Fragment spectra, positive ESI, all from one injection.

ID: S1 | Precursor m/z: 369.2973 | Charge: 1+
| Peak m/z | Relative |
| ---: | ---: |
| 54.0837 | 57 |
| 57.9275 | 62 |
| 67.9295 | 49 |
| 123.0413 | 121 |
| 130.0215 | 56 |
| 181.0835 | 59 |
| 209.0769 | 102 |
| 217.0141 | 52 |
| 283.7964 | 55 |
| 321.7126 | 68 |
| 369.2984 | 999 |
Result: Unknown. Retention time: 4.5 min.

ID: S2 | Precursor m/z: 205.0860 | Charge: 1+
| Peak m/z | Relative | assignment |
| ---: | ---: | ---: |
| 77.9903 | 29 |  |
| 107.0492 | 47 | C7H7O+ (C5H6O2 lost) |
| 107.0855 | 36 |  |
| 113.9639 | 71 |  |
| 131.0857 | 41 | C10H11+ (C2H2O3 lost) |
| 137.1301 | 33 |  |
| 145.0649 | 999 | C10H9O+ (C2H4O2 lost) |
| 146.0683 | 38 |  |
| 159.0810 | 174 | C11H11O+ (CH2O2 lost) |
| 159.1166 | 62 |  |
| 178.1206 | 452 |  |
| 187.0752 | 386 | C12H11O2+ (H2O lost) |
| 205.0858 | 287 | C12H13O3+ precursor |
Result: Composition C12H13O3+; not identified further. Confidence 1.00. Retention time: 3.2 min.
Candidates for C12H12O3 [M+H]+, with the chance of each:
  3-(3-oxo-1,2-dihydroinden-5-yl)propanoic acid, O=C(O)CCc1ccc2c(c1)C(=O)CC2, p=0.04
  2-(6-methyl-3-oxo-1,2-dihydroinden-1-yl)acetic acid, Cc1ccc2c(c1)C(CC(=O)O)CC2=O, p=0.04
  2-(5-methyl-3-oxo-1,2-dihydroinden-1-yl)acetic acid, Cc1ccc2c(c1)C(=O)CC2CC(=O)O, p=0.03
  something else, p=0.89

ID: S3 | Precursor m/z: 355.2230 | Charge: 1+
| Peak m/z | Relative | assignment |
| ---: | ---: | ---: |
| 82.0652 | 758 | C5H8N+ |
| 84.0809 | 999 | C5H10N+ |
| 98.0599 | 112 | C5H8NO+ |
| 130.0861 | 237 | C6H12NO2+ |
| 208.1339 | 76 | C12H18NO2+ (C6H13NO3 lost) |
| 274.1810 | 68 | C17H24NO2+ (CH7NO3 lost) |
| 291.2061 | 213 | C17H27N2O2+ (CH2O2 + H2O lost) |
| 309.2162 | 434 | C17H29N2O3+ (CH2O2 lost) |
| 310.2197 | 64 |  |
| 355.2213 | 742 | C18H31N2O5+ precursor |
Result: Tentative composition C18H31N2O5+. This ion alone may not settle the call. Confidence 0.81. Retention time: 2.8 min.

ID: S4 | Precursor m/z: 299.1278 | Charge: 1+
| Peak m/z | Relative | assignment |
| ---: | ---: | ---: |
| 70.8795 | 49 |  |
| 71.9925 | 40 |  |
| 84.9741 | 43 |  |
| 107.0492 | 999 | C7H7O+ (C11H12O3 lost) |
| 109.1364 | 41 |  |
| 121.0284 | 111 | C7H5O2+ (C11H14O2 lost) |
| 133.0646 | 539 | C9H9O+ (C9H10O3 lost) |
| 145.0647 | 61 | C10H9O+ (C8H10O3 lost) |
| 159.0808 | 72 | C11H11O+ (C7H8O3 lost) |
| 175.0752 | 72 | C11H11O2+ (C7H8O2 lost) |
| 176.9647 | 42 |  |
| 193.0854 | 48 | C11H13O3+ (C7H6O lost) |
| 263.1056 | 70 |  |
| 281.1158 | 78 |  |
Result: Likely formula C18H18O4 ([M+H]+, ion C18H19O4+). Likely class: Furanoid lignans. Confidence 0.97. Retention time: 4.1 min.
Candidates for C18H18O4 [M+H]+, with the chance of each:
  Enterolactone, O=C1OCC(Cc2cccc(O)c2)C1Cc1cccc(O)c1, p=0.30
  3,4-bis[(4-hydroxyphenyl)methyl]oxolan-2-one, O=C1OCC(Cc2ccc(O)cc2)C1Cc1ccc(O)cc1, p=0.10
  4,5-bis[(3-hydroxyphenyl)methyl]oxolan-3-one, O=C1COC(Cc2cccc(O)c2)C1Cc1cccc(O)c1, p=0.04
  something else, p=0.56

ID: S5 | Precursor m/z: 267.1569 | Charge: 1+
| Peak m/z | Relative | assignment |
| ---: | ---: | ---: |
| 55.0846 | 34 |  |
| 107.0492 | 159 | C7H7O+ (C6H17NaO3 lost) |
| 123.0431 | 60 | C7H7O2+ (C6H17NaO2 lost) |
| 249.1497 | 46 |  |
| 267.1568 | 999 | C13H24NaO4+ precursor |
Result: Likely formula C13H24O4 ([M+Na]+, ion C13H24NaO4+). This ion alone may not settle the call. Confidence 0.92. Retention time: 3.0 min.

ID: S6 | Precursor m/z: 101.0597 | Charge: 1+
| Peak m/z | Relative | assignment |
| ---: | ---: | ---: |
| 55.0547 | 999 | C4H7+ (CH2O2 lost) |
| 56.0497 | 11 |  |
| 56.0581 | 14 |  |
| 56.9652 | 21 |  |
| 57.0703 | 27 |  |
| 59.0496 | 297 | C3H7O+ (C2H2O lost) |
| 60.9581 | 12 |  |
| 72.9375 | 28 |  |
| 78.9974 | 10 |  |
| 83.0493 | 167 | C5H7O+ (H2O lost) |
| 84.0809 | 10 |  |
| 97.0075 | 117 |  |
| 101.0597 | 312 | C5H9O2+ precursor |
Result: Composition C5H9O2+; not identified further. Likely class: Lactones. Confidence 1.00. Retention time: 0.7 min.

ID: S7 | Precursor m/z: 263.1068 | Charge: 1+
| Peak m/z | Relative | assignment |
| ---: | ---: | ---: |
| 91.0541 | 12 |  |
| 107.0489 | 24 | C7H7O+ (C11H8O lost) |
| 119.0489 | 46 | C8H7O+ (C10H8O lost) |
| 131.0488 | 20 | C9H7O+ (C9H8O lost) |
| 135.0436 | 25 | C8H7O2+ (C10H8 lost) |
| 145.0640 | 11 |  |
| 157.0648 | 13 | C11H9O+ (C7H6O lost) |
| 169.0646 | 51 | C12H9O+ (C6H6O lost) |
| 181.0641 | 29 | C13H9O+ (C5H6O lost) |
| 202.0776 | 26 |  |
| 207.0792 | 25 |  |
| 209.0586 | 54 |  |
| 217.1011 | 49 | C17H13+ (CH2O2 lost) |
| 219.0802 | 15 | C16H11O+ (C2H4O lost) |
| 220.0873 | 31 |  |
| 221.0957 | 20 | C16H13O+ (C2H2O lost) |
| 227.0843 | 17 |  |
| 231.0799 | 28 | C17H11O+ (CH4O lost) |
| 233.0964 | 67 | C17H13O+ (CH2O lost) |
| 235.1120 | 139 | C17H15O+ (CO lost) |
| 245.0963 | 319 | C18H13O+ (H2O lost) |
| 246.0998 | 33 |  |
| 247.0746 | 30 | C17H11O2+ (CH4 lost) |
| 248.0833 | 278 | C17H12O2+• |
| 249.0877 | 22 |  |
| 261.0916 | 16 |  |
| 263.1061 | 999 | C18H15O2+ precursor |
Result: Composition C18H15O2+; not identified further. Confidence 1.00. Retention time: 3.1 min.

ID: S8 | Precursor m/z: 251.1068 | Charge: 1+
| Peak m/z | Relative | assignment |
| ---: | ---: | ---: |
| 107.0492 | 999 | C7H7O+ (C10H8O lost) |
| 150.1279 | 35 |  |
| 157.0652 | 169 | C11H9O+ (C6H6O lost) |
| 158.0718 | 38 |  |
| 161.0763 | 32 |  |
| 193.0834 | 67 |  |
| 205.1020 | 32 |  |
| 208.0881 | 36 |  |
| 210.0683 | 38 |  |
| 218.0735 | 40 |  |
| 221.1504 | 44 |  |
| 223.1123 | 45 | C16H15O+ (CO lost) |
| 233.0958 | 141 | C17H13O+ (H2O lost) |
| 234.1001 | 39 |  |
| 236.0830 | 119 | C16H12O2+• |
| 243.0920 | 35 |  |
| 251.1060 | 589 | C17H15O2+ precursor |
Result: Composition C17H15O2+; not identified further. Confidence 0.99. Retention time: 3.1 min.

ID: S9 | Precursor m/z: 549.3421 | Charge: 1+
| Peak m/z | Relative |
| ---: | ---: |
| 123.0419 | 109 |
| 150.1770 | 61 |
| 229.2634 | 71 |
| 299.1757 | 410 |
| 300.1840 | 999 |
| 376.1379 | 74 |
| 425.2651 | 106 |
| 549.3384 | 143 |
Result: Not annotated. Retention time: 4.3 min.

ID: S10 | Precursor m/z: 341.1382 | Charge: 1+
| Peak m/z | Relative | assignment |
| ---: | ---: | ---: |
| 107.0494 | 53 | C7H7O+ |
| 123.0413 | 94 |  |
| 137.1363 | 55 |  |
| 206.0855 | 64 |  |
| 214.1806 | 63 |  |
| 221.0962 | 114 | C16H13O+ (C4H8O4 lost) |
| 225.0904 | 91 | C15H13O2+ (C5H8O3 lost) |
| 234.9875 | 60 |  |
| 244.1557 | 73 |  |
| 249.0905 | 238 | C17H13O2+ (C3H8O3 lost) |
| 253.0858 | 103 | C16H13O3+ (C4H8O2 lost) |
| 267.1008 | 459 | C17H15O3+ (C3H6O2 lost) |
| 268.1051 | 66 |  |
| 274.8242 | 58 |  |
| 277.0860 | 78 | C18H13O3+ (C2H8O2 lost) |
| 295.0964 | 999 | C18H15O4+ (C2H6O lost) |
| 296.1003 | 79 |  |
| 341.1430 | 58 |  |
Result: Composition C20H21O5+; not identified further. Confidence 1.00. Retention time: 4.2 min.

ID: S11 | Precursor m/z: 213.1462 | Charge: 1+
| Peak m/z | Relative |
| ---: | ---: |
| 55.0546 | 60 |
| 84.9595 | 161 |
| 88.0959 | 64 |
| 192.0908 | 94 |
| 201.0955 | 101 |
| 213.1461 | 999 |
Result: Not annotated. Retention time: 4.0 min.

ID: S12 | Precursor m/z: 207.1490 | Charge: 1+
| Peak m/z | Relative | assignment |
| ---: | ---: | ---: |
| 84.9598 | 110 |  |
| 119.0855 | 73 | C9H11+ (C3H8N2O lost) |
| 123.0556 | 84 | C6H7N2O+ (C6H12 lost) |
| 149.0598 | 104 |  |
| 165.1021 | 143 | C9H13N2O+ (C3H6 lost) |
| 184.9689 | 65 |  |
| 207.1492 | 999 | C12H19N2O+ precursor |
Result: Likely formula C12H18N2O ([M+H]+, ion C12H19N2O+). Confidence 0.97. Retention time: 1.9 min.
Candidates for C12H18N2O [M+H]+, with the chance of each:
  Isoproturon, CC(C)c1ccc(NC(=O)N(C)C)cc1, p=0.36
  something else, p=0.64

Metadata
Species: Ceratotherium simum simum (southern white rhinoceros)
Acquired on: Q Exactive
Sample: setting: zoo; extract: methanol-water (1:1); method: C18 reverse phase, positive ESI, Q Exactive; sex: female; latitude and longitude as deposited: 32.88 N, 117.23 W; material: feces; health: healthy
Data set: SD Zoo - Rhino fecal samples 2019
Tags: Rhino, fecal
